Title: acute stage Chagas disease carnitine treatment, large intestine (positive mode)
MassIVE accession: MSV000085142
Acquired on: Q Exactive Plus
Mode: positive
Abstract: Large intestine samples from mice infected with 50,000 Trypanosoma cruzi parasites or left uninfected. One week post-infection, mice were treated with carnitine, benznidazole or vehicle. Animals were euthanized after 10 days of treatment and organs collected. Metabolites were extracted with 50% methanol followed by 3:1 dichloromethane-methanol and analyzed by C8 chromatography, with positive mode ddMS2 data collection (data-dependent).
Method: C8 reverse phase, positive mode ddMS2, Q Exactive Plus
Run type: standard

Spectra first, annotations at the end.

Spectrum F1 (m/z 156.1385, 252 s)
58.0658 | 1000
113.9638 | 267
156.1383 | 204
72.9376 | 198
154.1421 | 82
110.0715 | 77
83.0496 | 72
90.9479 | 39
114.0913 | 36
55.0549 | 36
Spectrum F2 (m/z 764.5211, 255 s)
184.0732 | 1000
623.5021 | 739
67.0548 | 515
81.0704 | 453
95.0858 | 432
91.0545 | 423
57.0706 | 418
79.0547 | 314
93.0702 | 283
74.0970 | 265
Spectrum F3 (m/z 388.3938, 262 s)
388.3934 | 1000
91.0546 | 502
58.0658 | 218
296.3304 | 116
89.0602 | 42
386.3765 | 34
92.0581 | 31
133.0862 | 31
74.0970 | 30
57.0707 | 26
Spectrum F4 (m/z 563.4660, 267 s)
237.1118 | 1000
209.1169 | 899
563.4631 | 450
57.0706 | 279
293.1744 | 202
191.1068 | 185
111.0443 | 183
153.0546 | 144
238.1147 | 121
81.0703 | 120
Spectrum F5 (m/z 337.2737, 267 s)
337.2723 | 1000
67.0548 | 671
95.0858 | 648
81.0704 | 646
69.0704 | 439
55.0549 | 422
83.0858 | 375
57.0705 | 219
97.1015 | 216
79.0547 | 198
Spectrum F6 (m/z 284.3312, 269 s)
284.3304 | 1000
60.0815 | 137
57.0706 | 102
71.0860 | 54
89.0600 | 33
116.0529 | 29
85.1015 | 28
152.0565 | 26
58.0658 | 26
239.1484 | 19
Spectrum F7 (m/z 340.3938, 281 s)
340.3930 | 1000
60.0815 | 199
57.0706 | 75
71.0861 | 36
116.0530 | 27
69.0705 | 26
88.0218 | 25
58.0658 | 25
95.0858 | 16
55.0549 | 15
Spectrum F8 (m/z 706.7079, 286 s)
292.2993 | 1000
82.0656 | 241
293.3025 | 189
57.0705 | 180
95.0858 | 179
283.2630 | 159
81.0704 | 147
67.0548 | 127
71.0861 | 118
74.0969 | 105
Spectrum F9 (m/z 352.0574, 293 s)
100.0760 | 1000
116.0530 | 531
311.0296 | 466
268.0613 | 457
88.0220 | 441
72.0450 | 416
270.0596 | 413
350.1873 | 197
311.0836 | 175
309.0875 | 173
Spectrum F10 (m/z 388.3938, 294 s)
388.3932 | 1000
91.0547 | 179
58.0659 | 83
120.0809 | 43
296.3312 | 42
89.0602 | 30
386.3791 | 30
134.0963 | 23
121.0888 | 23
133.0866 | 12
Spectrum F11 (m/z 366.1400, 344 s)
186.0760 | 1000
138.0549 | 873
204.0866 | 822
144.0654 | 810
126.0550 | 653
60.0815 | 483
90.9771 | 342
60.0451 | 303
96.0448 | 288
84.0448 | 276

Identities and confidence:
F1 (156.1385): C9H18NO+; most likely C9H17NO as [M+H]+. No structure assigned.
Peaks: 58.0658 = C3H8N+; 83.0496 = C5H7O+; 156.1383 = C9H18NO+ (precursor)
Possible structures for C9H17NO [M+H]+ (probability): Triacetonamine, CC1(C)CC(=O)CC(C)(C)N1 (0.46); something else (0.54)
F2 (764.5211): The ion is C43H75NO8P+. (p = 0.99).
Peaks: 57.0706 = C4H9+; 67.0548 = C5H7+; 74.0970 = C4H12N+; 79.0547 = C6H7+; 81.0704 = C6H9+; 91.0545 = C7H7+; 93.0702 = C7H9+; 95.0858 = C7H11+; 184.0732 = C5H15NO4P+
F3 (388.3938): N-Benzyldimethylstearyl ammonium, CCCCCCCCCCCCCCCCCC[N+](C)(C)Cc1ccccc1 or a close isomer (C27H50N, [M]+).
Peaks: 57.0707 = C4H9+; 58.0658 = C3H8N+; 74.0970 = C4H12N+; 91.0546 = C7H7+; 388.3934 = C27H50N+ (precursor)
Possible structures for C27H50N [M]+ (probability): N-Benzyldimethylstearyl ammonium, CCCCCCCCCCCCCCCCCC[N+](C)(C)Cc1ccccc1 (0.91); something else (0.09)
F4 (563.4660): C35H63O5+; most likely C35H62O5 as [M+H]+. No structure assigned. (p = 0.91).
Peaks: 57.0706 = C4H9+; 81.0703 = C6H9+; 111.0443 = C6H7O2+; 153.0546 = C8H9O3+; 191.1068 = C12H15O2+; 209.1169 = C12H17O3+; 237.1118 = C13H17O4+; 293.1744 = C17H25O4+; 563.4631 = C35H63O5+ (precursor)
F5 (337.2737): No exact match. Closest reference: MG 18:1 ([M+H-H2O]+ 339.2894), shifted by -2.0157 (-H2). (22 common, 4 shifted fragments) That gives C21H37O3+. The link is tentative.
Peaks: 55.0549 = C4H7+; 57.0705 = C4H9+; 67.0548 = C5H7+; 69.0704 = C5H9+; 79.0547 = C6H7+; 81.0704 = C6H9+; 83.0858 = C6H11+; 95.0858 = C7H11+; 97.1015 = C7H13+; 337.2723 = C21H37O3+ (precursor)
F6 (284.3312): C19H42N+; most likely C19H42N as [M]+. No structure assigned. (p = 0.95).
Peaks: 57.0706 = C4H9+; 58.0658 = C3H8N+; 60.0815 = C3H10N+; 71.0860 = C5H11+; 85.1015 = C6H13+; 284.3304 = C19H42N+ (precursor)
Possible structures for C19H42N [M]+ (probability): cetrimonium, CCCCCCCCCCCCCCCC[N+](C)(C)C (0.15); something else (0.85)
F7 (340.3938): The ion is C23H50N+. (p = 1.00).
Peaks: 55.0549 = C4H7+; 57.0706 = C4H9+; 58.0658 = C3H8N+; 60.0815 = C3H10N+; 69.0705 = C5H9+; 71.0861 = C5H11+; 340.3930 = C23H50N+ (precursor)
F8 (706.7079): C46H92NO3+; most likely C46H91NO3 as [M+H]+. No structure assigned.
Peaks: 57.0705 = C4H9+; 67.0548 = C5H7+; 71.0861 = C5H11+; 74.0969 = C4H12N+; 81.0704 = C6H9+; 82.0656 = C5H8N+; 95.0858 = C7H11+; 283.2630 = C18H35O2+; 292.2993 = C20H38N+
F9 (352.0574): Formula only (level 4): ion C15H12F2N3O3S+; adduct uncertain.
Peaks: 72.0450 = C3H6NO+; 88.0220 = C3H6NS+; 268.0613 = C13H12F2NOS+; 270.0596 = C15H12NO2S+; 311.0296 = C13H9F2N2O3S+
F10 (388.3938): N-Benzyldimethylstearyl ammonium, CCCCCCCCCCCCCCCCCC[N+](C)(C)Cc1ccccc1 or a close isomer (C27H50N, [M]+). Likely class: Benzene and substituted derivatives. (p = 1.00).
Peaks: 58.0659 = C3H8N+; 91.0547 = C7H7+; 120.0809 = C8H10N+; 121.0888 = C8H11N+•; 134.0963 = C9H12N+; 296.3312 = C20H42N+; 388.3932 = C27H50N+ (precursor)
Possible structures for C27H50N [M]+ (probability): N-Benzyldimethylstearyl ammonium, CCCCCCCCCCCCCCCCCC[N+](C)(C)Cc1ccccc1 (1.00); something else (0.00)
F11 (366.1400): The ion is C14H24NO10+.
Peaks: 60.0451 = C2H6NO+; 60.0815 = C3H10N+; 84.0448 = C4H6NO+; 96.0448 = C5H6NO+; 126.0550 = C6H8NO2+; 138.0549 = C7H8NO2+; 144.0654 = C6H10NO3+; 186.0760 = C8H12NO4+; 204.0866 = C8H14NO5+
